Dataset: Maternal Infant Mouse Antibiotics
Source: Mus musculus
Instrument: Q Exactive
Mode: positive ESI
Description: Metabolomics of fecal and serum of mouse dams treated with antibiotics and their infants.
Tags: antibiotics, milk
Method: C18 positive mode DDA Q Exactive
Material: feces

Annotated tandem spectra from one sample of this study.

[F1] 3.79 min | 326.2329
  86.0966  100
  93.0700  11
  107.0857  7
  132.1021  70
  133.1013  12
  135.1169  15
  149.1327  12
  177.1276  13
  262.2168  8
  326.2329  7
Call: Ion C18H32NO4+, likely [M+H]+ of C18H31NO4; structure open. Class: Carboxylic acids and derivatives. Confidence 0.70.
Peak assignments: 326.2329 C18H32NO4+ precursor | 262.2168 C17H28NO+ (loss of CH2O2 + H2O) | 177.1276 C12H17O+ | 149.1327 C11H17+ | 135.1169 C10H15+ | 133.1013 C10H13+ | 132.1021 C6H14NO2+ | 107.0857 C8H11+ | 93.0700 C7H9+ | 86.0966 C5H12N+
Possible structures for C18H31NO4 [M+H]+ (probability): N-<9,10-dihydrojasmonoyl>-(S)-isoleucine, CCCCCC1C(=O)CCC1CC(=O)NC(C(=O)O)C(C)CC, p=0.21 | none of these, p=0.79

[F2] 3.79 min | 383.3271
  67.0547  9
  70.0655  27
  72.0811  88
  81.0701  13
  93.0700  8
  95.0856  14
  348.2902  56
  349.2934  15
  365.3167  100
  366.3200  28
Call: Ion C22H43N2O3+, likely [M+H]+ of C22H42N2O3; structure open. Confidence 0.97.
Peak assignments: 365.3167 C22H41N2O2+ (loss of H2O) | 348.2902 C22H38NO2+ (loss of H2O + NH3) | 95.0856 C7H11+ | 93.0700 C7H9+ | 81.0701 C6H9+ | 72.0811 C4H10N+ | 70.0655 C4H8N+ | 67.0547 C5H7+

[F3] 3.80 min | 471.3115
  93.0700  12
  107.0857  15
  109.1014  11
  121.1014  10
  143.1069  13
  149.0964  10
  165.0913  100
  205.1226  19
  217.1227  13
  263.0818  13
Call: The ion is C29H43O5+. Confidence 0.99.
Peak assignments: 217.1227 C14H17O2+ | 205.1226 C13H17O2+ | 165.0913 C10H13O2+ | 149.0964 C10H13O+ | 143.1069 C8H15O2+ | 109.1014 C8H13+ | 107.0857 C8H11+ | 93.0700 C7H9+

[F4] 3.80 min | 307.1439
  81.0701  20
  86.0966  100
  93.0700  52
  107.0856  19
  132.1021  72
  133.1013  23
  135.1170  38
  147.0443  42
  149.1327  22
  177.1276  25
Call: Ion C19H19N2O2+, likely [M+H]+ of C19H18N2O2; structure open. Confidence 0.96.
Peak assignments: 147.0443 C9H7O2+ | 133.1013 C10H13+ | 107.0856 C8H11+ | 93.0700 C7H9+ | 86.0966 C5H12N+ | 81.0701 C6H9+

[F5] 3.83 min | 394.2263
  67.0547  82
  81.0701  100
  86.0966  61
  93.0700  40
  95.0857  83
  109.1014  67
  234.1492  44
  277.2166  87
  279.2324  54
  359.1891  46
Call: The ion is C18H36NO6S+. Class: Fatty Acyls. Confidence 0.97.
Peak assignments: 359.1891 C18H31O5S+ (loss of H2O + NH3) | 109.1014 C8H13+ | 95.0857 C7H11+ | 93.0700 C7H9+ | 81.0701 C6H9+ | 67.0547 C5H7+

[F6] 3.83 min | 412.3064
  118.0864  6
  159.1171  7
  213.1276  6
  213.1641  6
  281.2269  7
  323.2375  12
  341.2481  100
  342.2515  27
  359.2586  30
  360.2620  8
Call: The ion is C23H42NO5+. Class: Steroids and steroid derivatives. Confidence 1.00.
Peak assignments: 359.2586 C23H35O3+ (loss of 2 H2O + NH3) | 341.2481 C23H33O2+ (loss of H9NO3) | 323.2375 C23H31O+ (loss of H11NO4) | 281.2269 C21H29+ | 213.1641 C16H21+ | 213.1276 C15H17O+ | 159.1171 C12H15+

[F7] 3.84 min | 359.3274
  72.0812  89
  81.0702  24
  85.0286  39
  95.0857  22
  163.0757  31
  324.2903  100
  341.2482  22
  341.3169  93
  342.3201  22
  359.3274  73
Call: Ion C20H43N2O3+, likely [M+H]+ of C20H42N2O3; structure open. Confidence 0.85.
Peak assignments: 359.3274 C20H43N2O3+ precursor | 341.3169 C20H41N2O2+ (loss of H2O) | 324.2903 C20H38NO2+ (loss of H2O + NH3) | 95.0857 C7H11+ | 85.0286 C4H5O2+ | 81.0702 C6H9+ | 72.0812 C4H10N+
Possible structures for C20H42N2O3 [M+H]+ (probability): NCCCCNC(=O)CCCCCCCCC(O)CCCCCCO (in silico), p=0.06 | NCCCCNC(=O)CCCCCCCC(O)CCCCCCCO (in silico), p=0.05 | none of these, p=0.89

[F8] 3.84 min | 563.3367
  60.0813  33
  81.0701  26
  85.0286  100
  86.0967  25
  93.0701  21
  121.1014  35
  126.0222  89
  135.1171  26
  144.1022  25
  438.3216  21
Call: Ion C27H51N2O8S+, likely [M+H]+ of C27H50N2O8S; structure open. Confidence 0.92.
Peak assignments: 438.3216 C25H44NO5+ | 144.1022 C7H14NO2+ | 135.1171 C10H15+ | 126.0222 C2H8NO3S+ | 93.0701 C7H9+ | 86.0967 C5H12N+ | 85.0286 C4H5O2+ | 81.0701 C6H9+ | 60.0813 C3H10N+
Possible structures for C27H50N2O8S [M+H]+ (probability): C[N+](C)(C)CC(CC(=O)[O-])OC(=O)CCCCCCCC=CCCCCCCCC(=O)NCCS(=O)(=O)O (in silico), p=0.19 | none of these, p=0.81

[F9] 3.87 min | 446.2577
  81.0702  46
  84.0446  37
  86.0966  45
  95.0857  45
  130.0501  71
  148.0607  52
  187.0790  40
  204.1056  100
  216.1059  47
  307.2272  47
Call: Ion C22H40NO6S+, likely [M+H]+ of C22H39NO6S; structure open. Confidence 0.82.
Peak assignments: 307.2272 C19H31O3+ | 216.1059 C10H18NO2S+ | 204.1056 C9H18NO2S+ | 187.0790 C9H15O2S+ | 148.0607 C5H10NO4+ | 130.0501 C5H8NO3+ | 95.0857 C7H11+ | 86.0966 C5H12N+ | 84.0446 C4H6NO+ | 81.0702 C6H9+

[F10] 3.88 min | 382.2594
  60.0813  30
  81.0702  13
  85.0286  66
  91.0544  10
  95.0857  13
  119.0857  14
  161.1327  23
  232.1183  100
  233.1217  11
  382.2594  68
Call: acylcarnitine; CAR 14:3;O; C21H35NO5; [M+H]+.
Peak assignments: 382.2594 C21H36NO5+ precursor | 232.1183 C10H18NO5+ | 161.1327 C12H17+ | 119.0857 C9H11+ | 95.0857 C7H11+ | 91.0544 C7H7+ | 85.0286 C4H5O2+ | 81.0702 C6H9+ | 60.0813 C3H10N+

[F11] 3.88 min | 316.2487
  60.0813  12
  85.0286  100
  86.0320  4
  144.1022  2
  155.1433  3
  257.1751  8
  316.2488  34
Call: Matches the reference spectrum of CAR 10:0: C17H33NO4, ion [M+H]+.
Peak assignments: 316.2488 C17H34NO4+ precursor | 257.1751 C14H25O4+ (loss of C3H9N) | 155.1433 C10H19O+ | 144.1022 C7H14NO2+ | 85.0286 C4H5O2+ | 60.0813 C3H10N+

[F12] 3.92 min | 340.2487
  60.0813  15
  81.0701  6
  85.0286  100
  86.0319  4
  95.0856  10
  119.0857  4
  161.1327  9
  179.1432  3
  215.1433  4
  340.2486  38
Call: Lipid: CAR 12:2 (C19H33NO4, [M+H]+).
Peak assignments: 340.2486 C19H34NO4+ precursor | 161.1327 C12H17+ | 119.0857 C9H11+ | 95.0856 C7H11+ | 85.0286 C4H5O2+ | 81.0701 C6H9+ | 60.0813 C3H10N+

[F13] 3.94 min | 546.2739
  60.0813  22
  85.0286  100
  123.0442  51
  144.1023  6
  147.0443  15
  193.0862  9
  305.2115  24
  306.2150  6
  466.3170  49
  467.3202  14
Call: Ion C26H44NO9S+, likely [M+H]+ of C26H43NO9S; structure open. Confidence 0.94.
Peak assignments: 466.3170 C26H44NO6+ (loss of SO3) | 305.2115 C19H29O3+ | 193.0862 C11H13O3+ | 147.0443 C9H7O2+ | 144.1023 C7H14NO2+ | 123.0442 C7H7O2+ | 85.0286 C4H5O2+ | 60.0813 C3H10N+
Possible structures for C26H43NO9S [M+H]+ (probability): C[N+](C)(C)CC(CC(=O)[O-])OC(=O)CCCCCCCCCCCCc1cc(O)cc(OS(=O)(=O)O)c1 (in silico), p=0.22 | none of these, p=0.78

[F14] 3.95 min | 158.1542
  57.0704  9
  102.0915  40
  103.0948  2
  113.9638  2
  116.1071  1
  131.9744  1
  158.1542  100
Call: Ion C9H20NO+, likely [M+H]+ of C9H19NO; structure open. Confidence 0.98.
Peak assignments: 158.1542 C9H20NO+ precursor | 102.0915 C5H12NO+ (loss of C4H8) | 57.0704 C4H9+

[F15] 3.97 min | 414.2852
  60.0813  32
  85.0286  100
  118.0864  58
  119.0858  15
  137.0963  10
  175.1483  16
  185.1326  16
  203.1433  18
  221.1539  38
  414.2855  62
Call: CAR 15:2;O2, C22H39NO6, [M+H]+; acylcarnitine by its class-specific fragments.
Peak assignments: 414.2855 C22H40NO6+ precursor | 221.1539 C14H21O2+ | 203.1433 C14H19O+ | 185.1326 C14H17+ | 175.1483 C13H19+ | 137.0963 C9H13O+ | 119.0858 C9H11+ | 118.0864 C5H12NO2+ | 85.0286 C4H5O2+ | 60.0813 C3H10N+

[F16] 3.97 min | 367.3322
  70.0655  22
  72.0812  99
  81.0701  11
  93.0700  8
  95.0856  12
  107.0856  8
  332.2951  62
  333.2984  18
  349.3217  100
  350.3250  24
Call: The ion is C22H43N2O2+. Confidence 0.99.
Peak assignments: 349.3217 C22H41N2O+ (loss of H2O) | 332.2951 C22H38NO+ (loss of H2O + NH3) | 107.0856 C8H11+ | 95.0856 C7H11+ | 93.0700 C7H9+ | 81.0701 C6H9+ | 72.0812 C4H10N+ | 70.0655 C4H8N+

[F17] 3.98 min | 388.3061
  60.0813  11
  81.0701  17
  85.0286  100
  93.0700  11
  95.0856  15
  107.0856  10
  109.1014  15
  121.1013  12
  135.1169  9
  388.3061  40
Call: Level 3: CAR 14:0;O | C21H41NO5 | [M+H]+.
Peak assignments: 388.3061 C21H42NO5+ precursor | 135.1169 C10H15+ | 109.1014 C8H13+ | 107.0856 C8H11+ | 95.0856 C7H11+ | 93.0700 C7H9+ | 85.0286 C4H5O2+ | 81.0701 C6H9+ | 60.0813 C3H10N+

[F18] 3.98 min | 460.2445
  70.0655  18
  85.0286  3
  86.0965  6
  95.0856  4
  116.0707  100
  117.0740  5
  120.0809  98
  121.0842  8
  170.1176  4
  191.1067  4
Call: The ion is C24H34N3O6+. Confidence 0.97.
Peak assignments: 120.0809 C8H10N+ | 116.0707 C5H10NO2+ | 86.0965 C5H12N+ | 70.0655 C4H8N+

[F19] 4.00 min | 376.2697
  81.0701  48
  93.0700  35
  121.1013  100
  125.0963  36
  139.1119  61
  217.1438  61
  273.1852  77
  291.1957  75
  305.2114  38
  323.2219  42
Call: Ion C19H38NO6+, likely [M+NH4]+ of C19H34O6; structure open. Confidence 0.96.
Peak assignments: 323.2219 C19H31O4+ (loss of 2 H2O + NH3) | 305.2114 C19H29O3+ (loss of H9NO3) | 291.1957 C18H27O3+ (loss of CH11NO3) | 273.1852 C18H25O2+ | 217.1438 C11H21O4+ | 139.1119 C9H15O+ | 125.0963 C8H13O+ | 93.0700 C7H9+ | 81.0701 C6H9+

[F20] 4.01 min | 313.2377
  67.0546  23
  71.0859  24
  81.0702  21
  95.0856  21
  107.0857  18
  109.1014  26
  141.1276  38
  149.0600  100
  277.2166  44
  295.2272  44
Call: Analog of FA 18:1;O2; mass difference -2.0157, -H2. Likely C18H32O4, observed as [M+H]+. Treat the relationship as a lead only.
Peak assignments: 277.2166 C18H29O2+ (loss of 2 H2O) | 149.0600 C9H9O2+ | 109.1014 C8H13+ | 107.0857 C8H11+ | 95.0856 C7H11+ | 81.0702 C6H9+ | 71.0859 C5H11+ | 67.0546 C5H7+

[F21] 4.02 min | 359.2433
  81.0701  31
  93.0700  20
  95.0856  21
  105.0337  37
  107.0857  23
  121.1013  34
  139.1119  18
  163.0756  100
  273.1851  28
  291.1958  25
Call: Ion C19H35O6+, likely [M+H]+ of C19H34O6; structure open. Class: Fatty Acyls. Confidence 0.98.
Peak assignments: 291.1958 C18H27O3+ (loss of CH8O3) | 273.1851 C18H25O2+ (loss of CH10O4) | 163.0756 C10H11O2+ | 139.1119 C9H15O+ | 107.0857 C8H11+ | 105.0337 C7H5O+ | 95.0856 C7H11+ | 93.0700 C7H9+ | 81.0701 C6H9+

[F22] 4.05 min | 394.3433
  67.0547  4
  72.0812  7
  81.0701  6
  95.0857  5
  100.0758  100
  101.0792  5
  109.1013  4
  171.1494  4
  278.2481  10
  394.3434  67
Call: Ion C23H44N3O2+, likely [M+H]+ of C23H43N3O2; structure open. Confidence 0.92.
Peak assignments: 394.3434 C23H44N3O2+ precursor | 278.2481 C18H32NO+ | 100.0758 C5H10NO+ | 95.0857 C7H11+ | 81.0701 C6H9+ | 72.0812 C4H10N+ | 67.0547 C5H7+
Possible structures for C23H43N3O2 [M+H]+ (probability): CCCCCC=CCC=CCCCC(=O)NCCCCNCCCNC(C)=O (in silico), p=0.15 | none of these, p=0.85

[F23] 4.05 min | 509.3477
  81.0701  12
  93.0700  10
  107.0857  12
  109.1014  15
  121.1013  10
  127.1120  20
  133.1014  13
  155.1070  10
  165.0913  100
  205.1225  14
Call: Ion C29H49O7+, likely [M+H]+ of C29H48O7; structure open. Class: Prenol lipids. Confidence 0.97.
Peak assignments: 205.1225 C13H17O2+ | 165.0913 C10H13O2+ | 155.1070 C9H15O2+ | 133.1014 C10H13+ | 127.1120 C8H15O+ | 109.1014 C8H13+ | 107.0857 C8H11+ | 93.0700 C7H9+ | 81.0701 C6H9+

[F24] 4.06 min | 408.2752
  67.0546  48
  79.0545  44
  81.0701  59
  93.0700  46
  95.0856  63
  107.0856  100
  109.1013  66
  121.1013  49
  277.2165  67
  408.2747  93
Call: The ion is C23H38NO5+. Confidence 0.99.
Peak assignments: 408.2747 C23H38NO5+ precursor | 277.2165 C18H29O2+ | 109.1013 C8H13+ | 107.0856 C8H11+ | 95.0856 C7H11+ | 93.0700 C7H9+ | 81.0701 C6H9+ | 79.0545 C6H7+ | 67.0546 C5H7+

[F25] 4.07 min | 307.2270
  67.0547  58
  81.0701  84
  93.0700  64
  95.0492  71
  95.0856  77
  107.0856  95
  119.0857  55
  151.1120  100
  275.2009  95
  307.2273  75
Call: The ion is C19H31O3+. Confidence 1.00.
Peak assignments: 307.2273 C19H31O3+ precursor | 275.2009 C18H27O2+ (loss of CH4O) | 151.1120 C10H15O+ | 119.0857 C9H11+ | 107.0856 C8H11+ | 95.0856 C7H11+ | 95.0492 C6H7O+ | 93.0700 C7H9+ | 81.0701 C6H9+ | 67.0547 C5H7+

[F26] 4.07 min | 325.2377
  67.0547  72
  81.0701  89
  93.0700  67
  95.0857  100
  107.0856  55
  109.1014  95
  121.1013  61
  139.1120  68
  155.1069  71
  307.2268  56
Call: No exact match. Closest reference: FA 18:3;O ([M+H]+ 295.2268), shifted by +30.0106 (+CH2O). Ion C19H33O4+, neutral C19H32O4. The scaffold is a hypothesis.
Peak assignments: 307.2268 C19H31O3+ (loss of H2O) | 155.1069 C9H15O2+ | 139.1120 C9H15O+ | 109.1014 C8H13+ | 107.0856 C8H11+ | 95.0857 C7H11+ | 93.0700 C7H9+ | 81.0701 C6H9+ | 67.0547 C5H7+

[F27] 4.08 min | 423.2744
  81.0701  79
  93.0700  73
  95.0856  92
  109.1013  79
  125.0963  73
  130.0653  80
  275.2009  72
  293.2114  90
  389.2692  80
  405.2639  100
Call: Ion formula probably C24H39O6+. Confidence 0.69.
Peak assignments: 405.2639 C24H37O5+ (loss of H2O) | 293.2114 C18H29O3+ | 275.2009 C18H27O2+ | 125.0963 C8H13O+ | 109.1013 C8H13+ | 95.0856 C7H11+ | 93.0700 C7H9+ | 81.0701 C6H9+

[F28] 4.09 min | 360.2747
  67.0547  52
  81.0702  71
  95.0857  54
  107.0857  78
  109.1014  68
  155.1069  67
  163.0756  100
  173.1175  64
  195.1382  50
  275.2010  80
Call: The ion is C19H38NO5+. Confidence 0.94.
Peak assignments: 275.2010 C18H27O2+ (loss of CH11NO3) | 195.1382 C12H19O2+ | 173.1175 C9H17O3+ | 163.0756 C10H11O2+ | 155.1069 C9H15O2+ | 109.1014 C8H13+ | 107.0857 C8H11+ | 95.0857 C7H11+ | 81.0702 C6H9+ | 67.0547 C5H7+

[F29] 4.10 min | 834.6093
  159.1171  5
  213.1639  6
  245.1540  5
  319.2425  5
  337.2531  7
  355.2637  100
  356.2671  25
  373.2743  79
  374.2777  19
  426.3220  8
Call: The ion is C48H84NO10+. Confidence 0.95.
Peak assignments: 426.3220 C24H44NO5+ | 373.2743 C24H37O3+ | 355.2637 C24H35O2+ | 337.2531 C24H33O+ | 319.2425 C24H31+ | 245.1540 C16H21O2+ | 213.1639 C16H21+ | 159.1171 C12H15+

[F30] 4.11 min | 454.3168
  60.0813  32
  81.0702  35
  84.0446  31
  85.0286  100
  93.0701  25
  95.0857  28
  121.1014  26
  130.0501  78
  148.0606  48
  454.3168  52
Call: Level 3: CAR 18:3;O2 | C25H43NO6 | [M+H]+.
Peak assignments: 454.3168 C25H44NO6+ precursor | 148.0606 C5H10NO4+ | 130.0501 C5H8NO3+ | 95.0857 C7H11+ | 93.0701 C7H9+ | 85.0286 C4H5O2+ | 84.0446 C4H6NO+ | 81.0702 C6H9+ | 60.0813 C3H10N+
